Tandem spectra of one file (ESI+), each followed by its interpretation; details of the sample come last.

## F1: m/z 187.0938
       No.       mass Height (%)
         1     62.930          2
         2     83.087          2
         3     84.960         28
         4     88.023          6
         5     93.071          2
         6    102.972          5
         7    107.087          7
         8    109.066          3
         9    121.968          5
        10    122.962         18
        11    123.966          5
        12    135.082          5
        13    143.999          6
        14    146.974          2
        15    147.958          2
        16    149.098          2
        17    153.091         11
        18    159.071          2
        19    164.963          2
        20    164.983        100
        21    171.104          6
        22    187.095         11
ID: Unassigned. It comes off at 371 s.

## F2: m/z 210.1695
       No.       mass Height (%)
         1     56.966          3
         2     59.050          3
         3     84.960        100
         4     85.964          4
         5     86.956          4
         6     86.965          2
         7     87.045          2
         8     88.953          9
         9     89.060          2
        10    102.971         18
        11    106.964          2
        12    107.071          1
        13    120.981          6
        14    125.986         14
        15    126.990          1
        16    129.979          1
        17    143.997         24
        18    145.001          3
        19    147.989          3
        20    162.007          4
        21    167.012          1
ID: Unassigned. It comes off at 373 s.

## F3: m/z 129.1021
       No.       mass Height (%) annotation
         1     57.046          2
         2     57.071          8 C4H9+ (loss of C2H4N2O)
         3     67.055          2
         4     69.071          4
         5     70.066          4 C4H8N+ (loss of C2H5NO)
         6     72.045         31 C3H6NO+ (loss of C3H7N)
         7     74.098         10 C4H12N+ (loss of C2HNO)
         8     83.087          3
         9     83.881          2
        10     84.082          2
        11     85.066          3
        12     86.093          2
        13     86.098         12 C5H12N+ (loss of HNCO)
        14     87.005          8
        15     87.045          2
        16     88.076        100 C4H10NO+ (loss of C2H3N)
        17     89.060         24
        18     89.072         42 C3H9N2O+ (loss of C3H4)
        19     92.894          2
        20    111.093          2
        21    112.076         16 C6H10NO+ (loss of NH3)
        22    129.103         48 C6H13N2O+ precursor
ID: Composition C6H13N2O+; not identified further. It comes off at 374 s.

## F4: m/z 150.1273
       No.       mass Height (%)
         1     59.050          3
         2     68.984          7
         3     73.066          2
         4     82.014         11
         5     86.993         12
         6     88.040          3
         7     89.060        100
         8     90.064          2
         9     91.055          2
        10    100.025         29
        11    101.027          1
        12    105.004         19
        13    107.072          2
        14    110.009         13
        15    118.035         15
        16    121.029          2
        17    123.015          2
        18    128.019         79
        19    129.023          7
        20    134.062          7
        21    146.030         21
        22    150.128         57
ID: Unknown. It comes off at 347 s.

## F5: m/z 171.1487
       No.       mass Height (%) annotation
         1     55.056          7    C4H7+
         2     72.045         44 C3H6NO+ (loss of C6H13N)
         3     83.086         12 C6H11+ (loss of C3H8N2O)
         4     87.045          2
         5     88.954          4
         6     89.072         71 C3H9N2O+ (loss of C6H10)
         7     93.071          2
         8     97.009          1
         9    107.087          3
        10    109.102          2
        11    111.045          1
        12    111.082          2
        13    125.098          2
        14    128.020          1
        15    129.054          1
        16    130.009          1
        17    130.018          2
        18    148.020          2
        19    148.979          5
        20    153.092          4
        21    155.155          1
        22    171.149        100 C9H19N2O+ precursor
ID: Ion C9H19N2O+, likely [M+H]+ of C9H18N2O; structure open. It comes off at 359 s.
Possible structures for C9H18N2O [M+H]+ (probability): 3-Cyclohexyl-1,1-dimethylurea, CN(C)C(=O)NC1CCCCC1, p=0.49; something else, p=0.51

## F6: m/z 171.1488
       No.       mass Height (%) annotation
         1     55.056          6    C4H7+
         2     72.045         52 C3H6NO+ (loss of C6H13N)
         3     73.049          2
         4     83.086         14 C6H11+ (loss of C3H8N2O)
         5     87.045          1
         6     88.954          5
         7     89.072         59 C3H9N2O+ (loss of C6H10)
         8     90.076          2
         9     93.071          2
        10    106.965          1
        11    107.087          2 C8H11+ (loss of CH8N2O)
        12    109.067          1
        13    109.103          6 C8H13+ (loss of CH6N2O)
        14    111.082          2 C7H11O+ (loss of C2H8N2)
        15    125.097          1
        16    128.021          3
        17    130.009          3
        18    135.081          2
        19    148.020          2
        20    148.978          3
        21    153.093          3
        22    171.149        100 C9H19N2O+ precursor
ID: Ion C9H19N2O+, likely [M+H]+ of C9H18N2O; structure open. It comes off at 369 s.
Possible structures for C9H18N2O [M+H]+ (probability): 3-Cyclohexyl-1,1-dimethylurea, CN(C)C(=O)NC1CCCCC1, p=0.49; something else, p=0.51

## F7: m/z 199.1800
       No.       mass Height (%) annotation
         1     72.046          4  C3H6NO+
         2     74.097        100  C4H12N+
         3     78.998          3
         4     81.071          9    C6H9+
         5     83.087         13   C6H11+
         6     90.978         14
         7     95.087          9   C7H11+
         8     97.009          4
         9     97.066          4
        10    100.076         40 C5H10NO+ (loss of C6H13N)
        11    106.993         16
        12    121.103          4
        13    123.081          4
        14    125.004         31
        15    128.952         15
        16    135.947          5
        17    146.962          5
        18    158.005          9
        19    158.156          8 C9H20NO+ (loss of C2H3N)
        20    176.015          3
        21    181.125          8
        22    199.180         48 C11H23N2O+ precursor
ID: Ion C11H23N2O+, likely [M+H]+ of C11H22N2O; structure open. Likely class: Organic carbonic acids and derivatives. It comes off at 345 s.
Possible structures for C11H22N2O [M+H]+ (probability): 3-cyclohexyl-1,1-diethylurea, CCN(CC)C(=O)NC1CCCCC1, p=0.36; something else, p=0.64

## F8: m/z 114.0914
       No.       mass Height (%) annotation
         1     57.035          1 C3H5O+ (loss of C3H7N)
         2     57.071          1 C4H9+ (loss of C2H3NO)
         3     68.051          1 C4H6N+ (loss of C2H6O)
         4     69.046          3
         5     69.071          5 C5H9+ (loss of CH3NO)
         6     70.066          1 C4H8N+ (loss of C2H4O)
         7     71.030         13
         8     71.050          1 C4H7O+ (loss of C2H5N)
         9     72.082          4 C4H10N+ (loss of C2H2O)
        10     72.879          1
        11     74.097         16
        12     79.056          4 C6H7+ (loss of H2O + NH3)
        13     80.036          3
        14     83.087          1
        15     85.066          1 C5H9O+ (loss of CH3N)
        16     96.077          1
        17     96.082          4 C6H10N+ (loss of H2O)
        18     97.066          3 C6H9O+ (loss of NH3)
        19    114.092        100 C6H12NO+ precursor
ID: Ion C6H12NO+, likely [M+H]+ of C6H11NO; structure open. It comes off at 356 s.
Possible structures for C6H11NO [M+H]+ (probability): Caprolactam, OC1=NCCCCC1, p=0.39; azepan-4-one, O=C1CCCNCC1, p=0.03; 2-Acetylpyrrolidine, CC(=O)C1CCCN1, p=0.03; something else, p=0.55

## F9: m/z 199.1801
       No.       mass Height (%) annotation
         1     55.055          4
         2     72.046          9  C3H6NO+
         3     74.097        100  C4H12N+
         4     75.101          5
         5     81.071          8    C6H9+
         6     83.087         12   C6H11+
         7     90.977         20
         8     95.087          4   C7H11+
         9    100.076         32 C5H10NO+ (loss of C6H13N)
        10    106.993         13
        11    123.082          5
        12    125.003         30
        13    128.952          9
        14    135.947          5
        15    146.962          6
        16    153.957          3
        17    158.005          9
        18    158.156          8 C9H20NO+ (loss of C2H3N)
        19    158.963          3
        20    176.015          4
        21    176.973          3
        22    199.181         40 C11H23N2O+ precursor
ID: Ion C11H23N2O+, likely [M+H]+ of C11H22N2O; structure open. Likely class: Organic carbonic acids and derivatives. It comes off at 376 s.
Possible structures for C11H22N2O [M+H]+ (probability): 3-cyclohexyl-1,1-diethylurea, CCN(CC)C(=O)NC1CCCCC1, p=0.36; something else, p=0.64

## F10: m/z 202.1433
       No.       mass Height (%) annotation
         1     54.891          3
         2     71.050          4   C4H7O+
         3     72.004          5
         4     74.098          5
         5     79.056          5    C6H7+
         6     81.071          8    C6H9+
         7     93.071          5    C7H9+
         8     95.087          6   C7H11+
         9    107.080          7
        10    107.087         39 C8H11+ (loss of C2H9NO3)
        11    109.066         13 C7H9O+ (loss of C3H11NO2)
        12    121.103         17 C9H13+ (loss of CH7NO3)
        13    139.113         10 C9H15O+ (loss of CH5NO2)
        14    149.096         40 C10H13O+ (loss of 2 H2O + NH3)
        15    167.107        100 C10H15O2+ (loss of H2O + NH3)
        16    168.111          7
        17    185.119          9 C10H17O3+ (loss of NH3)
ID: Ion C10H20NO3+, likely [M+NH4]+ of C10H16O3; structure open. Likely class: Lactones. It comes off at 359 s.
Possible structures for C10H16O3 [M+NH4]+ (probability): CC(=O)CCCCC1CCC(=O)O1 (in silico), p=0.17; CC(=O)CCC1CC(=O)OC1(C)C, p=0.03; 6,6-dimethyl-5-(2-oxopropyl)oxan-2-one, CC(=O)CC1CCC(=O)OC1(C)C, p=0.03; something else, p=0.77

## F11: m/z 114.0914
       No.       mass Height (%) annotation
         1     55.056          1 C4H7+ (loss of C2H5NO)
         2     57.035          1 C3H5O+ (loss of C3H7N)
         3     57.071          1 C4H9+ (loss of C2H3NO)
         4     58.066          1
         5     62.025          1
         6     67.056          1
         7     69.046          2
         8     69.071          7 C5H9+ (loss of CH3NO)
         9     70.066          1 C4H8N+ (loss of C2H4O)
        10     71.030         12
        11     72.029          2
        12     72.082          6 C4H10N+ (loss of C2H2O)
        13     74.097         17
        14     79.055          5 C6H7+ (loss of H2O + NH3)
        15     80.036          5
        16     83.039          1
        17     83.087          1
        18     85.066          3 C5H9O+ (loss of CH3N)
        19     86.098          1
        20     96.081          6 C6H10N+ (loss of H2O)
        21     97.066          2 C6H9O+ (loss of NH3)
        22    114.092        100 C6H12NO+ precursor
ID: Ion C6H12NO+, likely [M+H]+ of C6H11NO; structure open. It comes off at 377 s.
Possible structures for C6H11NO [M+H]+ (probability): Caprolactam, OC1=NCCCCC1, p=0.39; azepan-4-one, O=C1CCCNCC1, p=0.03; 2-Acetylpyrrolidine, CC(=O)C1CCCN1, p=0.03; something else, p=0.55

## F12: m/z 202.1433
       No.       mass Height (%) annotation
         1     81.071          8    C6H9+
         2     93.071          5    C7H9+
         3    107.087         28 C8H11+ (loss of C2H9NO3)
         4    109.067         20 C7H9O+ (loss of C3H11NO2)
         5    114.056          6
         6    121.103         19 C9H13+ (loss of CH7NO3)
         7    123.081          6 C8H11O+ (loss of C2H9NO2)
         8    139.113          7 C9H15O+ (loss of CH5NO2)
         9    141.013          5
        10    149.096         37 C10H13O+ (loss of 2 H2O + NH3)
        11    167.107        100 C10H15O2+ (loss of H2O + NH3)
        12    168.111          9
        13    185.120         20
ID: Composition C10H20NO3+; not identified further. Likely class: Lactones. It comes off at 370 s.

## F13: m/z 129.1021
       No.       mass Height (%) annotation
         1     57.071         10 C4H9+ (loss of C2H4N2O)
         2     69.071          4
         3     70.066          6 C4H8N+ (loss of C2H5NO)
         4     72.045         35 C3H6NO+ (loss of C3H7N)
         5     74.098         11 C4H12N+ (loss of C2HNO)
         6     81.071          2
         7     83.087          2
         8     85.066          3
         9     86.097         13 C5H12N+ (loss of HNCO)
        10     87.005         12
        11     88.076        100 C4H10NO+ (loss of C2H3N)
        12     89.060         32
        13     89.072         49 C3H9N2O+ (loss of C3H4)
        14     90.056          3
        15     96.011          3
        16    105.870          2
        17    111.093          2
        18    112.069          3
        19    112.076         18 C6H10NO+ (loss of NH3)
        20    113.061          2
        21    116.898          2
        22    129.102         53 C6H13N2O+ precursor
ID: Composition C6H13N2O+; not identified further. It comes off at 363 s.

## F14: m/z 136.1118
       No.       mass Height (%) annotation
         1     59.017          2
         2     71.030          5
         3     73.066          4
         4     91.056         16 C7H7+ (loss of C2H7N)
         5     93.071          4 C7H9+ (loss of C2H5N)
         6     95.087          2 C7H11+ (loss of C2H3N)
         7    107.087          2 C8H11+ (loss of CH3N)
         8    110.061          3
         9    121.090          3
        10    125.108          2
        11    134.098          4
        12    136.112        100 C9H14N+ precursor
ID: Composition C9H14N+; not identified further. Likely class: Benzene and substituted derivatives. It comes off at 352 s.

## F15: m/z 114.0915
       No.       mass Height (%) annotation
         1     55.055          1 C4H7+ (loss of C2H5NO)
         2     57.035          1 C3H5O+ (loss of C3H7N)
         3     57.071          1 C4H9+ (loss of C2H3NO)
         4     69.035          1
         5     69.043          1
         6     69.046          3
         7     69.071          6 C5H9+ (loss of CH3NO)
         8     70.066          1 C4H8N+ (loss of C2H4O)
         9     71.030         13
        10     72.029          1
        11     72.081          5 C4H10N+ (loss of C2H2O)
        12     73.066          1 C4H9O+ (loss of C2H3N)
        13     74.097         17
        14     79.056          4 C6H7+ (loss of H2O + NH3)
        15     80.035          6
        16     83.087          2
        17     85.066          1 C5H9O+ (loss of CH3N)
        18     96.081          6 C6H10N+ (loss of H2O)
        19     97.066          1 C6H9O+ (loss of NH3)
        20    114.092        100 C6H12NO+ precursor
ID: Ion C6H12NO+, likely [M+H]+ of C6H11NO; structure open. It comes off at 366 s.
Possible structures for C6H11NO [M+H]+ (probability): Caprolactam, OC1=NCCCCC1, p=0.39; azepan-4-one, O=C1CCCNCC1, p=0.03; 2-Acetylpyrrolidine, CC(=O)C1CCCN1, p=0.03; something else, p=0.55

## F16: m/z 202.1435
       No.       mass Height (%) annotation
         1     79.056          4    C6H7+
         2     81.071          8    C6H9+
         3     93.072          5    C7H9+
         4     95.087          6   C7H11+
         5    105.071          8 C8H9+ (loss of C2H11NO3)
         6    107.086         41 C8H11+ (loss of C2H9NO3)
         7    108.999          6
         8    109.066         17 C7H9O+ (loss of C3H11NO2)
         9    114.056          6
        10    121.103         19 C9H13+ (loss of CH7NO3)
        11    123.118          5 C9H15+ (loss of CH5NO3)
        12    139.113         11 C9H15O+ (loss of CH5NO2)
        13    149.098         37 C10H13O+ (loss of 2 H2O + NH3)
        14    162.146          5
        15    167.107        100 C10H15O2+ (loss of H2O + NH3)
        16    168.112          6
        17    185.120         23
ID: Composition C10H20NO3+; not identified further. Likely class: Lactones. It comes off at 381 s.

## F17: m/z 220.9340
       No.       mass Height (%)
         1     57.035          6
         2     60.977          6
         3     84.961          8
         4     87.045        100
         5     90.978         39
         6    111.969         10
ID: Unknown. It comes off at 379 s.

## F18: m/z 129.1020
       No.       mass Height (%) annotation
         1     57.046          2
         2     57.071          9 C4H9+ (loss of C2H4N2O)
         3     67.055          2
         4     69.071          4
         5     70.066          8 C4H8N+ (loss of C2H5NO)
         6     72.045         34 C3H6NO+ (loss of C3H7N)
         7     73.066          2
         8     74.098         11 C4H12N+ (loss of C2HNO)
         9     83.087          3
        10     84.082          3
        11     85.066          6 C5H9O+ (loss of CH4N2)
        12     86.098         17 C5H12N+ (loss of HNCO)
        13     87.005         13
        14     87.045          2
        15     88.076        100 C4H10NO+ (loss of C2H3N)
        16     89.060         32
        17     89.072         40 C3H9N2O+ (loss of C3H4)
        18     92.115          2
        19    111.093          3
        20    112.076         17 C6H10NO+ (loss of NH3)
        21    129.103         55 C6H13N2O+ precursor
ID: Composition C6H13N2O+; not identified further. It comes off at 352 s.

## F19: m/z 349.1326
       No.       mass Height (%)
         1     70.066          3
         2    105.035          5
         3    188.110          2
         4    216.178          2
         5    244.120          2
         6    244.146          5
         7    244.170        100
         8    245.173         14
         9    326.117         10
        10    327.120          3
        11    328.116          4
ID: Unknown. It comes off at 342 s.

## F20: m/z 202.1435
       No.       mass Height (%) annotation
         1     57.035          4
         2     81.071          8    C6H9+
         3     93.071          4    C7H9+
         4    107.087         43 C8H11+ (loss of C2H9NO3)
         5    108.090          5
         6    109.066         17 C7H9O+ (loss of C3H11NO2)
         7    121.103         22 C9H13+ (loss of CH7NO3)
         8    125.060          4 C7H9O2+ (loss of C3H11NO)
         9    131.087          5 C10H11+ (loss of H9NO3)
        10    149.098         36 C10H13O+ (loss of 2 H2O + NH3)
        11    167.107        100 C10H15O2+ (loss of H2O + NH3)
        12    168.112         11
        13    185.120         20
ID: Ion C10H20NO3+, likely [M+NH4]+ of C10H16O3; structure open. Likely class: Lactones. It comes off at 334 s.
Possible structures for C10H16O3 [M+NH4]+ (probability): CC(=O)CCCCC1CCC(=O)O1 (in silico), p=0.17; CC(=O)CCC1CC(=O)OC1(C)C, p=0.03; 6,6-dimethyl-5-(2-oxopropyl)oxan-2-one, CC(=O)CC1CCC(=O)OC1(C)C, p=0.03; something else, p=0.77

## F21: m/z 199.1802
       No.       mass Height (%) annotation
         1     55.936          4
         2     72.046         10  C3H6NO+
         3     74.097        100  C4H12N+
         4     81.071          5    C6H9+
         5     83.087          8   C6H11+
         6     90.978         11
         7     93.071          3
         8     95.087          5   C7H11+
         9     97.009          4
        10    100.076         30 C5H10NO+ (loss of C6H13N)
        11    106.994         12
        12    119.087          4
        13    121.102          5 C9H13+ (loss of C2H10N2O)
        14    125.003         28
        15    128.952         12
        16    146.963          8
        17    158.005         11
        18    158.156          4 C9H20NO+ (loss of C2H3N)
        19    158.963          4
        20    176.016          4
        21    181.123          5
        22    199.181         41 C11H23N2O+ precursor
ID: Ion C11H23N2O+, likely [M+H]+ of C11H22N2O; structure open. Likely class: Organic carbonic acids and derivatives. It comes off at 366 s.
Possible structures for C11H22N2O [M+H]+ (probability): 3-cyclohexyl-1,1-diethylurea, CCN(CC)C(=O)NC1CCCCC1, p=0.45; something else, p=0.55

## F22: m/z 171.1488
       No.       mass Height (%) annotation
         1     55.056          4    C4H7+
         2     72.045         47 C3H6NO+ (loss of C6H13N)
         3     81.071          1
         4     83.086         13 C6H11+ (loss of C3H8N2O)
         5     88.954          7
         6     89.072         60 C3H9N2O+ (loss of C6H10)
         7     90.075          2
         8     93.071          5 C7H9+ (loss of C2H10N2O)
         9     95.050          1
        10     95.087          1
        11     97.009          1
        12    107.087          2
        13    109.102          2
        14    111.082          2
        15    125.097          3 C8H13O+ (loss of CH6N2)
        16    128.020          2
        17    129.104          2
        18    130.018          1
        19    135.082          2
        20    148.979          6
        21    153.092          4
        22    171.149        100 C9H19N2O+ precursor
ID: Ion C9H19N2O+, likely [M+H]+ of C9H18N2O; structure open. It comes off at 338 s.
Possible structures for C9H18N2O [M+H]+ (probability): 3-Cyclohexyl-1,1-dimethylurea, CN(C)C(=O)NC1CCCCC1, p=0.49; something else, p=0.51

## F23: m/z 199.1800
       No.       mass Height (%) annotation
         1     72.045          5  C3H6NO+
         2     74.097        100  C4H12N+
         3     75.101          3
         4     81.071          4    C6H9+
         5     83.087         12   C6H11+
         6     90.978         15
         7     93.071          4
         8     95.087          7   C7H11+
         9     97.009          4
        10    100.076         30 C5H10NO+ (loss of C6H13N)
        11    106.992         16
        12    121.103          4
        13    123.081          7
        14    125.004         26
        15    128.951         14
        16    146.963          4
        17    158.005         10
        18    158.155          4 C9H20NO+ (loss of C2H3N)
        19    158.962          4
        20    176.015          4
        21    176.974          3
        22    199.180         43 C11H23N2O+ precursor
ID: Ion C11H23N2O+, likely [M+H]+ of C11H22N2O; structure open. Likely class: Organic carbonic acids and derivatives. It comes off at 356 s.
Possible structures for C11H22N2O [M+H]+ (probability): 3-cyclohexyl-1,1-diethylurea, CCN(CC)C(=O)NC1CCCCC1, p=0.36; something else, p=0.64

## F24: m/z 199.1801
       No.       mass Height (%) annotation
         1     55.936          4
         2     72.046          9  C3H6NO+
         3     74.097        100  C4H12N+
         4     75.101          3
         5     83.087          9   C6H11+
         6     90.978          4
         7     95.087          4   C7H11+
         8     97.009          4
         9    100.070          4
        10    100.077         28 C5H10NO+ (loss of C6H13N)
        11    106.993         10
        12    121.102          4 C9H13+ (loss of C2H10N2O)
        13    123.082          4
        14    125.003         29
        15    128.952         11
        16    135.946          4
        17    146.963          8
        18    158.005         12
        19    158.155          4
        20    163.113          3
        21    176.015          4
        22    199.181         41 C11H23N2O+ precursor
ID: Ion C11H23N2O+, likely [M+H]+ of C11H22N2O; structure open. Likely class: Organic carbonic acids and derivatives. It comes off at 387 s.
Possible structures for C11H22N2O [M+H]+ (probability): 3-cyclohexyl-1,1-diethylurea, CCN(CC)C(=O)NC1CCCCC1, p=0.36; something else, p=0.64

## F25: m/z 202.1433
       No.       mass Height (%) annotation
         1     58.071          4
         2     74.098          5
         3     81.071          7    C6H9+
         4    107.080          5
         5    107.087         24 C8H11+ (loss of C2H9NO3)
         6    109.066          8 C7H9O+ (loss of C3H11NO2)
         7    121.103         23 C9H13+ (loss of CH7NO3)
         8    125.062          6 C7H9O2+ (loss of C3H11NO)
         9    133.036          5
        10    139.113          5 C9H15O+ (loss of CH5NO2)
        11    139.984          5
        12    141.092          5 C8H13O2+ (loss of C2H7NO)
        13    149.096         43 C10H13O+ (loss of 2 H2O + NH3)
        14    167.107        100 C10H15O2+ (loss of H2O + NH3)
        15    168.111          9
        16    185.119         10 C10H17O3+ (loss of NH3)
ID: Ion C10H20NO3+, likely [M+NH4]+ of C10H16O3; structure open. Likely class: Lactones. It comes off at 347 s.
Possible structures for C10H16O3 [M+NH4]+ (probability): CC(=O)CCCCC1CCC(=O)O1 (in silico), p=0.17; CC(=O)CCC1CC(=O)OC1(C)C, p=0.03; 6,6-dimethyl-5-(2-oxopropyl)oxan-2-one, CC(=O)CC1CCC(=O)OC1(C)C, p=0.03; something else, p=0.77

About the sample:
Species named by the depositors: Law enforcement seizures, Powder
Preparation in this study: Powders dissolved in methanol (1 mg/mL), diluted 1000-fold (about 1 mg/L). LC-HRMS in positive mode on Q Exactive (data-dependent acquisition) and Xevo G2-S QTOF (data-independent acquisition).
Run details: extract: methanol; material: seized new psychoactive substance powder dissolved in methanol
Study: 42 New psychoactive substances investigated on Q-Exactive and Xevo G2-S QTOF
